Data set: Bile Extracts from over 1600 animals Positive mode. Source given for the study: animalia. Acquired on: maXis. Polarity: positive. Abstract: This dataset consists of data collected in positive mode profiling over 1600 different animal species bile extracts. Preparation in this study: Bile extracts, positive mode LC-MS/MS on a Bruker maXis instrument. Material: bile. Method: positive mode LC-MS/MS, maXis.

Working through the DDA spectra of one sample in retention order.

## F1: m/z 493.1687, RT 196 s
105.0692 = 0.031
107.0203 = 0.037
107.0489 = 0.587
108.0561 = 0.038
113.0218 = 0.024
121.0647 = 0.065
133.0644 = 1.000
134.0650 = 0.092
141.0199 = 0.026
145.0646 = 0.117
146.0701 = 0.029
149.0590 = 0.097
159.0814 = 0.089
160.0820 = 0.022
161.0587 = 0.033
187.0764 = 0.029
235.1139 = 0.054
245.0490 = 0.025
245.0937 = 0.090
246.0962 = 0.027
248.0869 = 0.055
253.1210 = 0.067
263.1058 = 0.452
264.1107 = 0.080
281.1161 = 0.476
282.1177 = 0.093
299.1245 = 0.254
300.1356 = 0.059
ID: C24H29O11+; most likely C24H28O11 as [M+H]+. No structure assigned. Class: Lignan glycosides. (p = 0.98).
Peaks: 281.1161 = C18H17O3+; 263.1058 = C18H15O2+; 253.1210 = C17H17O2+; 159.0814 = C11H11O+; 149.0590 = C9H9O2+; 145.0646 = C10H9O+; 133.0644 = C9H9O+; 121.0647 = C8H9O+; 107.0489 = C7H7O+

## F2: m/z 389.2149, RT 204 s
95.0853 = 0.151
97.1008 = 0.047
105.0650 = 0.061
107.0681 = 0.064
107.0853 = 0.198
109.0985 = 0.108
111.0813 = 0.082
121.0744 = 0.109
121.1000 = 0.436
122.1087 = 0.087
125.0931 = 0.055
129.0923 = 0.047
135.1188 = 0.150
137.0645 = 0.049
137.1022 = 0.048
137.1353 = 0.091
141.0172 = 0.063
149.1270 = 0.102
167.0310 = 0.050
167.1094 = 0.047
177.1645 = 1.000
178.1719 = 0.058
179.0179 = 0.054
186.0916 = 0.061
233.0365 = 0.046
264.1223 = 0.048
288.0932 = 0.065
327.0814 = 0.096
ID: The ion is C19H33O8+. (p = 0.91).
Peaks: 179.0179 = C5H7O7+; 177.1645 = C13H21+; 141.0172 = C6H5O4+; 121.1000 = C9H13+; 111.0813 = C7H11O+; 107.0853 = C8H11+; 97.1008 = C7H13+; 95.0853 = C7H11+

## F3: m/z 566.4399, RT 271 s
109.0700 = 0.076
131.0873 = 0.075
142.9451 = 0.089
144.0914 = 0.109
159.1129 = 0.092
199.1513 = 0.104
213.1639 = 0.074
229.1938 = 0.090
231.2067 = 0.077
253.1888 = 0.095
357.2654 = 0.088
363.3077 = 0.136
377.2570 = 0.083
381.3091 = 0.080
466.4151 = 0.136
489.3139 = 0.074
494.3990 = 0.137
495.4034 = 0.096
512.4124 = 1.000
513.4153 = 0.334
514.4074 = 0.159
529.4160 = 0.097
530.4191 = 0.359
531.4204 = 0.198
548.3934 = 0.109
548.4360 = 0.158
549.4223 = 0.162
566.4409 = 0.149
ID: The ion is C33H60NO6+. (p = 0.93).
Peaks: 566.4409 = C33H60NO6+ (precursor); 530.4191 = C33H56NO4+ (2 H2O lost); 514.4074 = C29H56NO6+ (C4H4 lost); 512.4124 = C33H54NO3+ (3 H2O lost); 495.4034 = C30H55O5+ (C3H5NO lost); 494.3990 = C33H52NO2+ (H8O4 lost); 363.3077 = C20H43O5+; 357.2654 = C20H37O5+; 229.1938 = C17H25+; 213.1639 = C16H21+

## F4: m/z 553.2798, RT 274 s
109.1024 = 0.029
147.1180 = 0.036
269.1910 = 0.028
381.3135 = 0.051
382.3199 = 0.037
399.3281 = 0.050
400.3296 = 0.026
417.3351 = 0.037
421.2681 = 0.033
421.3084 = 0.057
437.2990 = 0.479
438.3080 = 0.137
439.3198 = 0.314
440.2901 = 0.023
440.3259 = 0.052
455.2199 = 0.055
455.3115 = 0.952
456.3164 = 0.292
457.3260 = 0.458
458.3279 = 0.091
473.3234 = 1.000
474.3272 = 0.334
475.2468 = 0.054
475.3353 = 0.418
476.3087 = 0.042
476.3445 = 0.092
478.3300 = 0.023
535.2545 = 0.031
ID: C27H46NaO8S+; most likely C27H46O8S as [M+Na]+. No structure assigned. Class: Steroids and steroid derivatives. (p = 0.94).
Peaks: 475.2468 = C25H40NaO5S+ (C2H6O3 lost); 473.3234 = C27H46NaO5+ (SO3 lost); 457.3260 = C27H46NaO4+ (O4S lost); 455.3115 = C27H44NaO4+ (H2O4S lost); 421.3084 = C24H46NaO2S+

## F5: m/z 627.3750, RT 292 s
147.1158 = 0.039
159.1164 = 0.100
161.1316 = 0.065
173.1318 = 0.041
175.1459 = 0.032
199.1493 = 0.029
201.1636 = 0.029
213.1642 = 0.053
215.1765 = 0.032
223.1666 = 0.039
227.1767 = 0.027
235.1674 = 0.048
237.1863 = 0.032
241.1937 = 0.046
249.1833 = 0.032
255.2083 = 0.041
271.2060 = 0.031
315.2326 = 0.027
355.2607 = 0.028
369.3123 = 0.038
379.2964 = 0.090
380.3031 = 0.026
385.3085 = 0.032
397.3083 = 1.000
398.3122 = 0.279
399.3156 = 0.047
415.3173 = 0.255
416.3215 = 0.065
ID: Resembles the [M+H]+ spectrum of Cholic acid glucuronide (CC(CCC(=O)O)C1CCC2C3C(O)CC4CC(OC5OC(C(=O)O)C(O)C(O)C5O)CCC4(C)C3CC(O)C12C, m/z 585.3269); the precursor differs by +C3H6. So [M+H]+ of C33H54O11. The link is tentative.
Peaks: 415.3173 = C27H43O3+; 397.3083 = C27H41O2+; 355.2607 = C24H35O2+; 315.2326 = C21H31O2+; 249.1833 = C16H25O2+; 241.1937 = C18H25+; 235.1674 = C15H23O2+; 213.1642 = C16H21+; 201.1636 = C15H21+; 173.1318 = C13H17+; 161.1316 = C12H17+; 159.1164 = C12H15+; 147.1158 = C11H15+

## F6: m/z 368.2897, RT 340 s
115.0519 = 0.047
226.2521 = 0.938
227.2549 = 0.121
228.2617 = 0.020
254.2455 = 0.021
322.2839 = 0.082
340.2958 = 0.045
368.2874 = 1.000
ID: Formula only (level 4): C20H37N3O3, [M+H]+.
Peaks: 368.2874 = C20H38N3O3+ (precursor); 340.2958 = C19H38N3O2+ (CO lost); 322.2839 = C19H36N3O+ (CH2O2 lost); 226.2521 = C15H32N+

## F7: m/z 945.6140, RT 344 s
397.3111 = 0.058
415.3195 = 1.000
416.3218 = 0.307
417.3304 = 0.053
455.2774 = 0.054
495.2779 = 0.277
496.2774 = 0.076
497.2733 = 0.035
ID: Unassigned.

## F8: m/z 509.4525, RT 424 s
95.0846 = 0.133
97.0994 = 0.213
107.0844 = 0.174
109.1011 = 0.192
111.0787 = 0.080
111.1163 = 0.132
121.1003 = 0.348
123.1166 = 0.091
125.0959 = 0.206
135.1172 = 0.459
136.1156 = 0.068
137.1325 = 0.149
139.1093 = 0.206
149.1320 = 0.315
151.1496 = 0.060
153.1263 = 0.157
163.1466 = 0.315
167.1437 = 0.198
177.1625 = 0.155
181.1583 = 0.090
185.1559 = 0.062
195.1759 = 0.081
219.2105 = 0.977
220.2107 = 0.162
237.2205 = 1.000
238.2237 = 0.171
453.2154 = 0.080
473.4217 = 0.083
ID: Level 3: related to *OC(CC=CCCCCCCCC(=O)O)CCCCCC with * = one 16:1 acyl chain, with -C2H2 (-26.0157 Da). That gives C32H60O4 ([M+H]+). The link is tentative.
Peaks: 237.2205 = C16H29O+; 219.2105 = C16H27+; 181.1583 = C12H21O+; 177.1625 = C13H21+; 167.1437 = C11H19O+; 153.1263 = C10H17O+; 149.1320 = C11H17+; 137.1325 = C10H17+; 135.1172 = C10H15+; 125.0959 = C8H13O+; 123.1166 = C9H15+; 121.1003 = C9H13+

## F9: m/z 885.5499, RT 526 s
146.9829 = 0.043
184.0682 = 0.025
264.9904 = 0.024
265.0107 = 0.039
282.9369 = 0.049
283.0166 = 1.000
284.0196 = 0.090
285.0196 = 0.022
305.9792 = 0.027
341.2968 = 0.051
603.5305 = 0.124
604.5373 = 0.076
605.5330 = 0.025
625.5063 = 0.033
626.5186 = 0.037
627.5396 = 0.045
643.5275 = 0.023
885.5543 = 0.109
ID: C45H83NaO13P+; most likely C45H83O13P as [M+Na]+. No structure assigned. Class: Glycerophospholipids. (p = 0.91).
Peaks: 885.5543 = C45H83NaO13P+ (precursor); 627.5396 = C36H77NaO4P+
